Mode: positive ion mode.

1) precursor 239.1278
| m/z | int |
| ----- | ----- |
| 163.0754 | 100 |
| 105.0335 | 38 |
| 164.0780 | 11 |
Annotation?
Fragments: 163.0754 C10H11O2+, 105.0335 C7H5O+. C13H19O4+; most likely C13H18O4 as [M+H]+. No structure assigned. Likely class: Benzene and substituted derivatives. Estimated probability 1.00. RT = 3.9 min.
Possible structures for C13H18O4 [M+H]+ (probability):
  1-(2-hydroxypropoxy)propan-2-yl benzoate, CC(O)COCC(C)OC(=O)c1ccccc1 (0.30)
  3-(3-hydroxypropoxy)propyl benzoate, O=C(OCCCOCCCO)c1ccccc1 (0.12)
  2-(2-hydroxypropoxy)propyl benzoate, CC(O)COC(C)COC(=O)c1ccccc1 (0.06)
  1-(1-hydroxypropan-2-yloxy)propan-2-yl benzoate, CC(CO)OCC(C)OC(=O)c1ccccc1 (0.06)
  2-(1-hydroxypropan-2-yloxy)propyl benzoate, CC(CO)OC(C)COC(=O)c1ccccc1 (0.03)
  something else (0.43)

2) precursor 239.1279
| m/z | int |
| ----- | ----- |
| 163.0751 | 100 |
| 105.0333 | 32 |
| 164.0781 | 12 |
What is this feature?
C13H19O4+; most likely C13H18O4 as [M+H]+. No structure assigned. Likely class: Benzene and substituted derivatives. Estimated probability 1.00. RT = 3.9 min.
Possible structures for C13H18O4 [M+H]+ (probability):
  1-(2-hydroxypropoxy)propan-2-yl benzoate, CC(O)COCC(C)OC(=O)c1ccccc1 (0.30)
  3-(3-hydroxypropoxy)propyl benzoate, O=C(OCCCOCCCO)c1ccccc1 (0.12)
  2-(2-hydroxypropoxy)propyl benzoate, CC(O)COC(C)COC(=O)c1ccccc1 (0.06)
  1-(1-hydroxypropan-2-yloxy)propan-2-yl benzoate, CC(CO)OCC(C)OC(=O)c1ccccc1 (0.06)
  2-(1-hydroxypropan-2-yloxy)propyl benzoate, CC(CO)OC(C)COC(=O)c1ccccc1 (0.03)
  something else (0.43)

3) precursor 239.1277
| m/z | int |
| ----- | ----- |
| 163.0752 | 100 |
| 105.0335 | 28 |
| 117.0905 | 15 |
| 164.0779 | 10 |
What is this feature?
Main product ions: 163.0752 C10H11O2+, 105.0335 C7H5O+. C13H19O4+; most likely C13H18O4 as [M+H]+. No structure assigned. Likely class: Benzene and substituted derivatives. Estimated probability 1.00. RT = 4.0 min.
Possible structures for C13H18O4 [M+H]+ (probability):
  1-(2-hydroxypropoxy)propan-2-yl benzoate, CC(O)COCC(C)OC(=O)c1ccccc1 (0.30)
  3-(3-hydroxypropoxy)propyl benzoate, O=C(OCCCOCCCO)c1ccccc1 (0.12)
  2-(2-hydroxypropoxy)propyl benzoate, CC(O)COC(C)COC(=O)c1ccccc1 (0.06)
  1-(1-hydroxypropan-2-yloxy)propan-2-yl benzoate, CC(CO)OCC(C)OC(=O)c1ccccc1 (0.06)
  2-(1-hydroxypropan-2-yloxy)propyl benzoate, CC(CO)OC(C)COC(=O)c1ccccc1 (0.03)
  something else (0.43)

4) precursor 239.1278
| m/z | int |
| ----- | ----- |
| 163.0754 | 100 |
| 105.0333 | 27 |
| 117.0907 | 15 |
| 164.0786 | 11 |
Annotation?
Peaks explained: 163.0754 C10H11O2+, 117.0907 C6H13O2+, 105.0333 C7H5O+. C13H19O4+; most likely C13H18O4 as [M+H]+. No structure assigned. Likely class: Benzene and substituted derivatives. Estimated probability 1.00. RT = 4.0 min.
Possible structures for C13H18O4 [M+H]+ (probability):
  1-(2-hydroxypropoxy)propan-2-yl benzoate, CC(O)COCC(C)OC(=O)c1ccccc1 (0.30)
  3-(3-hydroxypropoxy)propyl benzoate, O=C(OCCCOCCCO)c1ccccc1 (0.12)
  2-(2-hydroxypropoxy)propyl benzoate, CC(O)COC(C)COC(=O)c1ccccc1 (0.06)
  1-(1-hydroxypropan-2-yloxy)propan-2-yl benzoate, CC(CO)OCC(C)OC(=O)c1ccccc1 (0.06)
  2-(1-hydroxypropan-2-yloxy)propyl benzoate, CC(CO)OC(C)COC(=O)c1ccccc1 (0.03)
  something else (0.43)

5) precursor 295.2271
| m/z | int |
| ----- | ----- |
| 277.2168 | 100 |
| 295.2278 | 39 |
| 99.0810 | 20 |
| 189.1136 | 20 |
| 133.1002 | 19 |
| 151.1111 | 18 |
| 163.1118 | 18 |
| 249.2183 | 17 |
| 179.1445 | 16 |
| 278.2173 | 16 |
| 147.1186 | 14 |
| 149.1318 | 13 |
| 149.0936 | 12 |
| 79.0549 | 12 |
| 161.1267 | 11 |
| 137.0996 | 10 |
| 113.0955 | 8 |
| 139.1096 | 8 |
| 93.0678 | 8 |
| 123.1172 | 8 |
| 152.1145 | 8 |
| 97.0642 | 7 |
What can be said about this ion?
Fragment formulas: 277.2168 C18H29O2+, 99.0810 C6H11O+. The ion is C18H31O3+. Estimated probability 1.00. RT = 4.0 min

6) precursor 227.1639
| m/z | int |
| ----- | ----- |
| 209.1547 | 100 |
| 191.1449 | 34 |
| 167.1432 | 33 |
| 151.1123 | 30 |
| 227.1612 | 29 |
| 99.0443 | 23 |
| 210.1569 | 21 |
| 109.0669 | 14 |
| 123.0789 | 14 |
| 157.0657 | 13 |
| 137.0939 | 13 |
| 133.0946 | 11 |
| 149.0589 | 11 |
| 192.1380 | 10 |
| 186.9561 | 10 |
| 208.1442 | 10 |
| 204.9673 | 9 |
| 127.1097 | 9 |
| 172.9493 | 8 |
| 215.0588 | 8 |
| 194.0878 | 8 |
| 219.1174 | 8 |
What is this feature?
The ion is C13H23O3+. Estimated probability 0.99. RT = 4.1 min

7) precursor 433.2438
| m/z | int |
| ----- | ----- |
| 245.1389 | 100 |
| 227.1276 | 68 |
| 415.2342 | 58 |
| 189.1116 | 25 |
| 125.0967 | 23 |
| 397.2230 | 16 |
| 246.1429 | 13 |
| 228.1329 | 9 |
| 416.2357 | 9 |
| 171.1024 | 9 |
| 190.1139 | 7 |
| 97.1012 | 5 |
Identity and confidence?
Fragment formulas: 415.2342 C21H35O8+, 397.2230 C21H33O7+, 245.1389 C12H21O5+, 227.1276 C12H19O4+, 189.1116 C9H17O4+, 125.0967 C8H13O+. Ion formula probably C21H37O9+. RT = 4.1 min

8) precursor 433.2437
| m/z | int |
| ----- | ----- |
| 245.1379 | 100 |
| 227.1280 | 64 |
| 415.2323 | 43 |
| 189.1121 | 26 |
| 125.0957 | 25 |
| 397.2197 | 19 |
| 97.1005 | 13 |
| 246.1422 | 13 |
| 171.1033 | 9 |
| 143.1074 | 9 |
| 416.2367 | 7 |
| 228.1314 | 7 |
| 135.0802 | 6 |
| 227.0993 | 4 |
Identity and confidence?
Assigned ions: 245.1379 C12H21O5+, 227.1280 C12H19O4+. Ion formula probably C21H37O9+. RT = 4.1 min

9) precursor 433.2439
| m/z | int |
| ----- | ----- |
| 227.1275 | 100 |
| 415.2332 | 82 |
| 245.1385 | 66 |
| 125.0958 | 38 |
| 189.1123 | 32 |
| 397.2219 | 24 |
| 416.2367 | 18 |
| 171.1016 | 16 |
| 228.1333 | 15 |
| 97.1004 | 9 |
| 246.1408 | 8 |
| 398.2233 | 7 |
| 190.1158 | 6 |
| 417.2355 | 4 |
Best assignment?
Fragment formulas: 415.2332 C21H35O8+, 245.1385 C12H21O5+, 227.1275 C12H19O4+. Ion formula probably C21H37O9+. RT = 4.2 min

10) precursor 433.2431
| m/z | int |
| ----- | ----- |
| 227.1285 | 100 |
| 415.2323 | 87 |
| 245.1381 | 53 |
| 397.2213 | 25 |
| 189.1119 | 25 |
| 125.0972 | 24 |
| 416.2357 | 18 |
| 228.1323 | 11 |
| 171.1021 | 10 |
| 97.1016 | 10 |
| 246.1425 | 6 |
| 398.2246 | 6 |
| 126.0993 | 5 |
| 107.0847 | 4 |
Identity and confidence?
Fragments: 415.2323 C21H35O8+, 245.1381 C12H21O5+, 227.1285 C12H19O4+. Ion formula probably C21H37O9+. RT = 4.2 min

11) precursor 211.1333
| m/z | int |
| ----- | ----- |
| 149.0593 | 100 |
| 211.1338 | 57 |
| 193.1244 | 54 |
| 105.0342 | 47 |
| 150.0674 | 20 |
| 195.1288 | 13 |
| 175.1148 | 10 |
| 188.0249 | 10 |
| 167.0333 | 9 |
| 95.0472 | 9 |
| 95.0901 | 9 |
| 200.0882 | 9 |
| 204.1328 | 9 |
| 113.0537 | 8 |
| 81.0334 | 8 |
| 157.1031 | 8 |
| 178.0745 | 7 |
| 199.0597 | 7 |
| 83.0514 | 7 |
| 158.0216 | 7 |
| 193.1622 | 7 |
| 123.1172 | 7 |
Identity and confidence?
Fragments: 149.0593 C9H9O2+, 105.0342 C7H5O+, 81.0334 C5H5O+. The ion is C12H19O3+. Estimated probability 0.97. RT = 4.2 min

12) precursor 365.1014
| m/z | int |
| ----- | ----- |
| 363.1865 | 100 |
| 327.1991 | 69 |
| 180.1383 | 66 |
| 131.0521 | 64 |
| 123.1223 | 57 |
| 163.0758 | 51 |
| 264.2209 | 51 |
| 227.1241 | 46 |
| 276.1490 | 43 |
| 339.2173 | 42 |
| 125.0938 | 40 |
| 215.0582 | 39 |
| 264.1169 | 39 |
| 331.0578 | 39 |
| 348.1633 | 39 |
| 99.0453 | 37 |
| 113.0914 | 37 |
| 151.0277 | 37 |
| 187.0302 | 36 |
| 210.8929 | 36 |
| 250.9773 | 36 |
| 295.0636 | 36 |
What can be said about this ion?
Unassigned. RT = 4.4 min

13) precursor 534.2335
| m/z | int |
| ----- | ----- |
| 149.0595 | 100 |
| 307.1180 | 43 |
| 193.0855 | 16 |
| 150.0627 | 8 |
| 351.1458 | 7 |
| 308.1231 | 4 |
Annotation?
Fragment formulas: 307.1180 C16H19O6+, 149.0595 C9H9O2+. C27H36NO10+; most likely C27H32O10 as [M+NH4]+. No structure assigned. Likely class: Benzene and substituted derivatives. Estimated probability 0.94. RT = 5.7 min.
Possible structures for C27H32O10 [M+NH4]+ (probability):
  O=C(CCCC(=O)OCCOCCOC(=O)c1ccccc1)OCCOCCOC(=O)c1ccccc1 (in silico) (0.20)
  something else (0.80)

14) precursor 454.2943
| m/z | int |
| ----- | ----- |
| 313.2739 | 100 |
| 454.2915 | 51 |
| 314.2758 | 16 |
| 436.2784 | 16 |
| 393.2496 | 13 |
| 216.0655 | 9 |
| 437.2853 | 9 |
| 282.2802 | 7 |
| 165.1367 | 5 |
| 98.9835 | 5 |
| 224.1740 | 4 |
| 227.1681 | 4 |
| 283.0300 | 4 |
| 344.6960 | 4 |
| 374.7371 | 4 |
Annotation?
Peaks explained: 313.2739 C19H37O3+, 282.2802 C18H36NO+, 98.9835 H4O4P+. LPE 16:0, C21H44NO7P, [M+H]+; lysophosphatidylethanolamine by its class-specific fragments. RT = 5.7 min

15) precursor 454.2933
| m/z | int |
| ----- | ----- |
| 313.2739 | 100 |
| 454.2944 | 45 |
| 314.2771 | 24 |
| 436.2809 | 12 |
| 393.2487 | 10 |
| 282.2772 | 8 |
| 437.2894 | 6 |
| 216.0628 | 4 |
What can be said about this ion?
Fragments: 436.2809 C21H43NO6P+, 313.2739 C19H37O3+. Fragments are those of a lysophosphatidylethanolamine. Mass fits LPE 16:0, C21H44NO7P, as [M+H]+. RT = 5.7 min

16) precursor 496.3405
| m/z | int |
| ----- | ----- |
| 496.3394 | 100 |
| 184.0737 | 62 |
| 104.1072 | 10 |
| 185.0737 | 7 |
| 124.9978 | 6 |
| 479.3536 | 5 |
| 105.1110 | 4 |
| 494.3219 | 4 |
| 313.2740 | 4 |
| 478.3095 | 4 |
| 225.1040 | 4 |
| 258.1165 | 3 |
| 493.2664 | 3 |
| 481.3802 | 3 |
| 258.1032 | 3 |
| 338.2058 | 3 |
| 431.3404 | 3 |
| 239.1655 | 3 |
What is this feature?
Peaks explained: 313.2740 C19H37O3+, 184.0737 C5H15NO4P+, 104.1072 C5H14NO+. Lipid: LPC 16:0 (C24H50NO7P, [M+H]+). RT = 5.7 min

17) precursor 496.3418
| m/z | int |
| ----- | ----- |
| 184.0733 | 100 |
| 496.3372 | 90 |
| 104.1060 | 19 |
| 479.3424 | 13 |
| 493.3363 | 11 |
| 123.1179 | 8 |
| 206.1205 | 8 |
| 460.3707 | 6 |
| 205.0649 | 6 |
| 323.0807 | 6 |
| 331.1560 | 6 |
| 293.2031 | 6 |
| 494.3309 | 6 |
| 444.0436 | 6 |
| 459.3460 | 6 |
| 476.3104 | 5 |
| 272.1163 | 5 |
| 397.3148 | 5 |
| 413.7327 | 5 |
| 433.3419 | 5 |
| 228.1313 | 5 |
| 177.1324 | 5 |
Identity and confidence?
Assigned ions: 184.0733 C5H15NO4P+, 104.1060 C5H14NO+. Lipid: LPC 16:0 (C24H50NO7P, [M+H]+). RT = 5.8 min

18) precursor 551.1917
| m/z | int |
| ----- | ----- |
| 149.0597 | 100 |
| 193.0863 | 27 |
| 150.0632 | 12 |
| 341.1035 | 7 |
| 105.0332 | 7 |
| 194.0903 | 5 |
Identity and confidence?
Peaks explained: 341.1035 C19H17O6+, 193.0863 C11H13O3+, 149.0597 C9H9O2+, 105.0332 C7H5O+. C30H31O10+; most likely C30H30O10 as [M+H]+. No structure assigned. Likely class: Benzene and substituted derivatives. Estimated probability 0.98. RT = 5.9 min.
Possible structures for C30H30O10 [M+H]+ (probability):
  O=C(OCCOCCOC(=O)c1ccccc1C(=O)OCCOCCOC(=O)c1ccccc1)c1ccccc1 (in silico) (0.22)
  something else (0.78)

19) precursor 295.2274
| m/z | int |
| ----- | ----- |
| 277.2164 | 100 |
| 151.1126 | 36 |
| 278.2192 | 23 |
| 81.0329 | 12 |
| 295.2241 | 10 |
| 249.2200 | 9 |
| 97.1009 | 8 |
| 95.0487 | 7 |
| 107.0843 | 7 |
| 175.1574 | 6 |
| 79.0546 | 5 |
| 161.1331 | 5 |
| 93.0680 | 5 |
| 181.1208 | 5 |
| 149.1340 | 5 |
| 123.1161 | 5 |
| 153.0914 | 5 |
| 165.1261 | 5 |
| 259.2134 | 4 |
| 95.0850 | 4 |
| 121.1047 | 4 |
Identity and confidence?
Fragment formulas: 277.2164 C18H29O2+, 249.2200 C17H29O+, 151.1126 C10H15O+, 81.0329 C5H5O+. The ion is C18H31O3+. Estimated probability 1.00. RT = 6.0 min

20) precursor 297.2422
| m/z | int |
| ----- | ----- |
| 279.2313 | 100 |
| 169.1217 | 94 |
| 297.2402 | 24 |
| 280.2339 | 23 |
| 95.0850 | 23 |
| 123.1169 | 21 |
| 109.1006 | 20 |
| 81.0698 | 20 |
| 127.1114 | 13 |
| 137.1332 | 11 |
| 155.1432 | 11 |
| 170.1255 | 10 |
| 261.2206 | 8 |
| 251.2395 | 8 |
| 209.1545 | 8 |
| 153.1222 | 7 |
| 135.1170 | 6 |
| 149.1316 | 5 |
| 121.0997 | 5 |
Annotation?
Assigned ions: 279.2313 C18H31O2+, 169.1217 C10H17O2+, 95.0850 C7H11+. The ion is C18H33O3+. Estimated probability 1.00. RT = 6.2 min

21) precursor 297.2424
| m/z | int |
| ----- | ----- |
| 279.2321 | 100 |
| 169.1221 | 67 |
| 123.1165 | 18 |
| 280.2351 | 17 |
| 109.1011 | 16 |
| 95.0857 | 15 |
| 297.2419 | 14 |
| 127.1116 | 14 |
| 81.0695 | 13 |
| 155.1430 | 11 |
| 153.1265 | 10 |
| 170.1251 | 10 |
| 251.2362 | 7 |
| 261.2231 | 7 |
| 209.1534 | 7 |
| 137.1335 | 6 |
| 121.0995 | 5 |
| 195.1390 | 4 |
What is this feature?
Assigned ions: 279.2321 C18H31O2+, 169.1221 C10H17O2+, 127.1116 C8H15O+, 123.1165 C9H15+, 109.1011 C8H13+, 95.0857 C7H11+. The ion is C18H33O3+. Estimated probability 1.00. RT = 6.2 min

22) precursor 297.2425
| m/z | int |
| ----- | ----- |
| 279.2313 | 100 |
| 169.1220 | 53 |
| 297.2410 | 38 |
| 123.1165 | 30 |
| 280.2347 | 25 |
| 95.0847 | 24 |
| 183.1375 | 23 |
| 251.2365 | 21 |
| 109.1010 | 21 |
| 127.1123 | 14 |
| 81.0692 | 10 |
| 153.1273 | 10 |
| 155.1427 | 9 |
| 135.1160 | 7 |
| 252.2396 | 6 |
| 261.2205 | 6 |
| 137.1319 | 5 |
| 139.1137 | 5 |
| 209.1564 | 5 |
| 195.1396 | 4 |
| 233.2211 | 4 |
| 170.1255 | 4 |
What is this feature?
Fragments: 279.2313 C18H31O2+, 169.1220 C10H17O2+, 123.1165 C9H15+, 95.0847 C7H11+. The ion is C18H33O3+. Estimated probability 1.00. RT = 6.2 min

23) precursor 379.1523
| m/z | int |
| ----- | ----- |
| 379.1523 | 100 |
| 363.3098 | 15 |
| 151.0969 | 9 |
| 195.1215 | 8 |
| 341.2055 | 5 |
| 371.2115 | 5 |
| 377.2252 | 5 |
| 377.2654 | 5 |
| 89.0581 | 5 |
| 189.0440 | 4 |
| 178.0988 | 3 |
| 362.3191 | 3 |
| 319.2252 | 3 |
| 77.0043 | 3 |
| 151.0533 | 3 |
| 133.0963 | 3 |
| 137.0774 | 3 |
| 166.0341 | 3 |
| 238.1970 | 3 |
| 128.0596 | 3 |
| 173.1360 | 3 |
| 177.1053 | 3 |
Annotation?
No confident match or formula. RT = 6.3 min

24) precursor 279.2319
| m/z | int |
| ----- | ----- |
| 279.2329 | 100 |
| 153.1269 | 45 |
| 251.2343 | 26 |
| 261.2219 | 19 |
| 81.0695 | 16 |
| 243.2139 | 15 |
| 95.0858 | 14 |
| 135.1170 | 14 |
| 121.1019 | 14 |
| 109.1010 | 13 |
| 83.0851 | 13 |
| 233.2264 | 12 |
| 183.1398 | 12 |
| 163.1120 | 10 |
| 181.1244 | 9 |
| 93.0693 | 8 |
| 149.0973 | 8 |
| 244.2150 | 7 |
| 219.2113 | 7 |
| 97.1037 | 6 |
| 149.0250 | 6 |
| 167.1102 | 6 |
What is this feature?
Main product ions: 261.2219 C18H29O+, 153.1269 C10H17O+, 95.0858 C7H11+, 81.0695 C6H9+. The ion is C18H31O2+. Estimated probability 1.00. RT = 6.3 min

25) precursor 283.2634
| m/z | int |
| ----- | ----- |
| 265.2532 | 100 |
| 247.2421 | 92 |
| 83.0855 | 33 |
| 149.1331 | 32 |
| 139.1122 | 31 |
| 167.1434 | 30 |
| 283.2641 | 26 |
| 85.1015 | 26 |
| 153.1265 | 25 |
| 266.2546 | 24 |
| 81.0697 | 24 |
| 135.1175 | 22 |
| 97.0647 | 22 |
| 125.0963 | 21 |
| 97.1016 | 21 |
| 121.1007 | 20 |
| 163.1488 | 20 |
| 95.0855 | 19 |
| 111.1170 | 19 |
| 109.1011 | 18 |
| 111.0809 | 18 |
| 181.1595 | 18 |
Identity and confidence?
Assigned ions: 265.2532 C18H33O+, 247.2421 C18H31+, 167.1434 C11H19O+, 149.1331 C11H17+, 139.1122 C9H15O+, 83.0855 C6H11+. The ion is C18H35O2+. Estimated probability 1.00. RT = 6.4 min

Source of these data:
Organism or sample type: Homo sapiens
Instrument: maXis
Material: feces
Dataset: Danone fermentation study
Keywords: fecal, fermentation, fermented foods
